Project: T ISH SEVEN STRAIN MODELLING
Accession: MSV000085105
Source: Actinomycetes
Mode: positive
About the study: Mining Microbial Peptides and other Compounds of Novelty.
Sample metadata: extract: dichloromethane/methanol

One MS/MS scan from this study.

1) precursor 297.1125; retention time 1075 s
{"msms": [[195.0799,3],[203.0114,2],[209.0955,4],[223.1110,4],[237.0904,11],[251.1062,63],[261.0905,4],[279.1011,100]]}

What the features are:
1 (297.1125): Ion formula C18H17O4+; adduct and structure open.
Peak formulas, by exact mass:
  237.0904 C16H13O2+ loss of C2H4O2
  251.1062 C17H15O2+ loss of CH2O2
  261.0905 C18H13O2+ loss of 2 H2O
  279.1011 C18H15O3+ loss of H2O
